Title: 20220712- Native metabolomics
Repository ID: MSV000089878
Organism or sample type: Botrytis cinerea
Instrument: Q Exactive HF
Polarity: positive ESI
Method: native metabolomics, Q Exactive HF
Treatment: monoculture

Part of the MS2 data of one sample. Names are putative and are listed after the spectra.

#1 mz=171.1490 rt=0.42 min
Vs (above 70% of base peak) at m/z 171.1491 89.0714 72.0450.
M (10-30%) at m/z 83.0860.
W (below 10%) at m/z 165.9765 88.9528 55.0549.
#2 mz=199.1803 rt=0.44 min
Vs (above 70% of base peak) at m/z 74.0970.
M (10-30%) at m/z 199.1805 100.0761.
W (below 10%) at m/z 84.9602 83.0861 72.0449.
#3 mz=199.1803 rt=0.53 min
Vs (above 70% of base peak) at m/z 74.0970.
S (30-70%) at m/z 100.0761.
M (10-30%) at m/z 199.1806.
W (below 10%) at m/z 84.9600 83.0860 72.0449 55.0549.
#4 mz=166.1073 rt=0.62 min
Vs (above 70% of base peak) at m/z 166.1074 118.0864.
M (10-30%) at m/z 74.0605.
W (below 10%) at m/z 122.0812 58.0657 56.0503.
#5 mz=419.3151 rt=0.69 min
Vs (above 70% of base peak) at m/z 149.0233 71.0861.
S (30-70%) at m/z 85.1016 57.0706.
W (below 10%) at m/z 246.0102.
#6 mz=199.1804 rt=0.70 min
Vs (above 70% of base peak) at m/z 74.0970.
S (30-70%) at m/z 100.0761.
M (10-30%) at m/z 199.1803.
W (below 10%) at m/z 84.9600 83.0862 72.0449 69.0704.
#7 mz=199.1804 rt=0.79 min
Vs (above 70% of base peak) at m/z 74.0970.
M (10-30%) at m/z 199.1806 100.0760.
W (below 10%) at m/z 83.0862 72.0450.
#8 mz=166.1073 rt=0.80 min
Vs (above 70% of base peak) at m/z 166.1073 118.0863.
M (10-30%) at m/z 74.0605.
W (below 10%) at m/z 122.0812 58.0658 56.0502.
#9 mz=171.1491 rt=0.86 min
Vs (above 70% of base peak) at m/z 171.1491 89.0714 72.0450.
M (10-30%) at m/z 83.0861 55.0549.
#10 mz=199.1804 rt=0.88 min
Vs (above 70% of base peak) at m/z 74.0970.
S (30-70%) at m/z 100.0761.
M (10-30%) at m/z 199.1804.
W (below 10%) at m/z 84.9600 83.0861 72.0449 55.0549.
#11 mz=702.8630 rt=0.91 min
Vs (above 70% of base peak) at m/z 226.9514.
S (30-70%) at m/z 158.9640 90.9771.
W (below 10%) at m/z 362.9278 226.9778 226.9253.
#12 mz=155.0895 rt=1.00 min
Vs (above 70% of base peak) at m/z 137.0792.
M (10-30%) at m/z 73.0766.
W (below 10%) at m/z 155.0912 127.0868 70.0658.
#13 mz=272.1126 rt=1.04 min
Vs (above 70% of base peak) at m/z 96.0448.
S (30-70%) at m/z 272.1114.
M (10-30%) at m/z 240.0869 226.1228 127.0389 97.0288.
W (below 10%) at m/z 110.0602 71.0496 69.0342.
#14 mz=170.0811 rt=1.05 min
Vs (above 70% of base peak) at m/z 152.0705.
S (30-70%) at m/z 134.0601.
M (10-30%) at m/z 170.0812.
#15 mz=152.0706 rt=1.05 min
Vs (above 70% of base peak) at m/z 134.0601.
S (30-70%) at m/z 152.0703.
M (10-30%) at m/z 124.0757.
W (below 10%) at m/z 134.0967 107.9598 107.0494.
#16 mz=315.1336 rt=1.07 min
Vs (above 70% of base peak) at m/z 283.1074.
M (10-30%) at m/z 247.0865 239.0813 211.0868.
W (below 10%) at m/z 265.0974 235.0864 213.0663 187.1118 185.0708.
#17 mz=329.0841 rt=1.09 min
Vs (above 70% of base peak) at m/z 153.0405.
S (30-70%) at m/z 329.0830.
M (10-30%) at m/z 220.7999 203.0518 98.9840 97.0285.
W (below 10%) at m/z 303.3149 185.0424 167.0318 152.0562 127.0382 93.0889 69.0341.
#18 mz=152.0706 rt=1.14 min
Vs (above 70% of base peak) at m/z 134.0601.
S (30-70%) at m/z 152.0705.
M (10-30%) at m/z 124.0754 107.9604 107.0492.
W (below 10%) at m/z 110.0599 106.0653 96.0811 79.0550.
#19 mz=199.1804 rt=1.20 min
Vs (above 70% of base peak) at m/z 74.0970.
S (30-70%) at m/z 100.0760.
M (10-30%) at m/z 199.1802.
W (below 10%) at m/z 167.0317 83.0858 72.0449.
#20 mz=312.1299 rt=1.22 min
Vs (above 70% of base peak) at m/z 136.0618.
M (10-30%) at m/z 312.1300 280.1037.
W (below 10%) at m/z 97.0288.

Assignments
1 (171.1490): Ion C9H19N2O+, likely [M+H]+ of C9H18N2O; structure open. Confidence 0.90.
Ranked candidates for C9H18N2O [M+H]+: 0.28 3-Cyclohexyl-1,1-dimethylurea, CN(C)C(=O)NC1CCCCC1; 0.72 other
Peak formulas, by exact mass: 171.1491 = C9H19N2O+ (precursor); 89.0714 = C3H9N2O+ loss of C6H10; 83.0860 = C6H11+ loss of C3H8N2O; 72.0450 = C3H6NO+ loss of C6H13N; 55.0549 = C4H7+
2 (199.1803): Ion C11H23N2O+, likely [M+H]+ of C11H22N2O; structure open. Class: Organic carbonic acids and derivatives.
Ranked candidates for C11H22N2O [M+H]+: 0.20 3-cyclohexyl-1,1-diethylurea, CCN(CC)C(=O)NC1CCCCC1; 0.80 other
Peak formulas, by exact mass: 199.1805 = C11H23N2O+ (precursor); 100.0761 = C5H10NO+ loss of C6H13N; 83.0861 = C6H11+; 74.0970 = C4H12N+; 72.0449 = C3H6NO+
3 (199.1803): Ion C11H23N2O+, likely [M+H]+ of C11H22N2O; structure open. Confidence 0.96.
Ranked candidates for C11H22N2O [M+H]+: 0.20 3-cyclohexyl-1,1-diethylurea, CCN(CC)C(=O)NC1CCCCC1; 0.80 other
Peak formulas, by exact mass: 199.1806 = C11H23N2O+ (precursor); 100.0761 = C5H10NO+ loss of C6H13N; 83.0860 = C6H11+; 74.0970 = C4H12N+; 72.0449 = C3H6NO+
4 (166.1073): Ion formula C6H16NO4+; adduct and structure open. Confidence 1.00.
Peak formulas, by exact mass: 166.1074 = C6H16NO4+ (precursor); 122.0812 = C4H12NO3+ loss of C2H4O; 118.0864 = C5H12NO2+ loss of CH4O2; 74.0605 = C3H8NO+ loss of C3H8O3; 58.0657 = C3H8N+; 56.0503 = C3H6N+
5 (419.3151): Unknown.
6 (199.1804): Ion C11H23N2O+, likely [M+H]+ of C11H22N2O; structure open. Class: Organic carbonic acids and derivatives.
Ranked candidates for C11H22N2O [M+H]+: 0.20 3-cyclohexyl-1,1-diethylurea, CCN(CC)C(=O)NC1CCCCC1; 0.80 other
Peak formulas, by exact mass: 199.1803 = C11H23N2O+ (precursor); 100.0761 = C5H10NO+ loss of C6H13N; 83.0862 = C6H11+; 74.0970 = C4H12N+; 72.0449 = C3H6NO+
7 (199.1804): Ion C11H23N2O+, likely [M+H]+ of C11H22N2O; structure open. Class: Organic carbonic acids and derivatives. Confidence 0.96.
Ranked candidates for C11H22N2O [M+H]+: 0.20 3-cyclohexyl-1,1-diethylurea, CCN(CC)C(=O)NC1CCCCC1; 0.80 other
Peak formulas, by exact mass: 199.1806 = C11H23N2O+ (precursor); 100.0760 = C5H10NO+ loss of C6H13N; 83.0862 = C6H11+; 74.0970 = C4H12N+; 72.0450 = C3H6NO+
8 (166.1073): Ion formula C6H16NO4+; adduct and structure open. Confidence 1.00.
Peak formulas, by exact mass: 166.1073 = C6H16NO4+ (precursor); 122.0812 = C4H12NO3+ loss of C2H4O; 118.0863 = C5H12NO2+ loss of CH4O2; 74.0605 = C3H8NO+ loss of C3H8O3; 58.0658 = C3H8N+; 56.0502 = C3H6N+
9 (171.1491): Ion C9H19N2O+, likely [M+H]+ of C9H18N2O; structure open.
Ranked candidates for C9H18N2O [M+H]+: 0.28 3-Cyclohexyl-1,1-dimethylurea, CN(C)C(=O)NC1CCCCC1; 0.72 other
Peak formulas, by exact mass: 171.1491 = C9H19N2O+ (precursor); 89.0714 = C3H9N2O+ loss of C6H10; 83.0861 = C6H11+ loss of C3H8N2O; 72.0450 = C3H6NO+ loss of C6H13N; 55.0549 = C4H7+
10 (199.1804): Ion C11H23N2O+, likely [M+H]+ of C11H22N2O; structure open. Confidence 0.96.
Ranked candidates for C11H22N2O [M+H]+: 0.20 3-cyclohexyl-1,1-diethylurea, CCN(CC)C(=O)NC1CCCCC1; 0.80 other
Peak formulas, by exact mass: 199.1804 = C11H23N2O+ (precursor); 100.0761 = C5H10NO+ loss of C6H13N; 83.0861 = C6H11+; 74.0970 = C4H12N+; 72.0449 = C3H6NO+
11 (702.8630): Unknown.
12 (155.0895): No annotation.
13 (272.1126): Ion formula C12H18NO6+; adduct and structure open. Class: Organooxygen compounds. Confidence 0.99.
Ranked candidates: 0.12 COC1OC(C[n+]2cccc(O)c2)C(O)C(O)C1O as [M]+ (in silico); 0.09 COC1OC(CO)C(O)C(O)C1n1ccc(=O)cc1 as [M+H]+; 0.04 6-(hydroxymethyl)-2-methoxy-5-pyridin-2-yloxyoxane-3,4-diol, COC1OC(CO)C(Oc2ccccn2)C(O)C1O as [M+H]+; 0.75 other
Peak formulas, by exact mass: 272.1114 = C12H18NO6+ (precursor); 240.0869 = C11H14NO5+ loss of CH4O; 127.0389 = C6H7O3+; 110.0602 = C6H8NO+; 97.0288 = C5H5O2+; 96.0448 = C5H6NO+; 69.0342 = C4H5O+
14 (170.0811): pyridoxine, Cc1ncc(CO)c(CO)c1O; C8H11NO3, [M+H]+. No standard was run. Class: Pyridines and derivatives.
Ranked candidates for C8H11NO3 [M+H]+: 0.91 pyridoxine, Cc1ncc(CO)c(CO)c1O; 0.09 other
Peak formulas, by exact mass: 170.0812 = C8H12NO3+ (precursor); 152.0705 = C8H10NO2+ loss of H2O; 134.0601 = C8H8NO+ loss of 2 H2O
15 (152.0706): Ion formula C8H10NO2+; adduct and structure open. Confidence 1.00.
Peak formulas, by exact mass: 152.0703 = C8H10NO2+ (precursor); 134.0601 = C8H8NO+ loss of H2O; 124.0757 = C7H10NO+ loss of CO; 107.0494 = C7H7O+ loss of CH3NO
16 (315.1336): Ion C17H19N2O4+, likely [M+H]+ of C17H18N2O4; structure open. Class: Harmala alkaloids.
Ranked candidates for C17H18N2O4 [M+H]+: 0.18 COC(CC(=O)c1nccc2c1[nH]c1ccccc12)C(O)CO (in silico); 0.82 other
Peak formulas, by exact mass: 283.1074 = C16H15N2O3+ loss of CH4O; 265.0974 = C16H13N2O2+ loss of CH6O2; 247.0865 = C16H11N2O+ loss of CH8O3; 239.0813 = C14H11N2O2+ loss of C3H8O2; 235.0864 = C15H11N2O+ loss of C2H8O3; 213.0663 = C12H9N2O2+; 211.0868 = C13H11N2O+; 187.1118 = C13H15O+; 185.0708 = C11H9N2O+
17 (329.0841): Not annotated.
18 (152.0706): Ion formula C8H10NO2+; adduct and structure open. Confidence 1.00.
Peak formulas, by exact mass: 152.0705 = C8H10NO2+ (precursor); 134.0601 = C8H8NO+ loss of H2O; 124.0754 = C7H10NO+ loss of CO; 110.0599 = C6H8NO+ loss of C2H2O; 107.0492 = C7H7O+ loss of CH3NO; 106.0653 = C7H8N+ loss of CH2O2; 96.0811 = C6H10N+ loss of C2O2; 79.0550 = C6H7+ loss of C2H3NO2
19 (199.1804): Ion C11H23N2O+, likely [M+H]+ of C11H22N2O; structure open. Class: Organic carbonic acids and derivatives.
Ranked candidates for C11H22N2O [M+H]+: 0.20 3-cyclohexyl-1,1-diethylurea, CCN(CC)C(=O)NC1CCCCC1; 0.80 other
Peak formulas, by exact mass: 199.1802 = C11H23N2O+ (precursor); 100.0760 = C5H10NO+ loss of C6H13N; 83.0858 = C6H11+; 74.0970 = C4H12N+; 72.0449 = C3H6NO+
20 (312.1299): Ion C12H18N5O5+, likely [M+H]+ of C12H17N5O5; structure open.
Peak formulas, by exact mass: 312.1300 = C12H18N5O5+ (precursor); 280.1037 = C11H14N5O4+ loss of CH4O; 136.0618 = C5H6N5+; 97.0288 = C5H5O2+
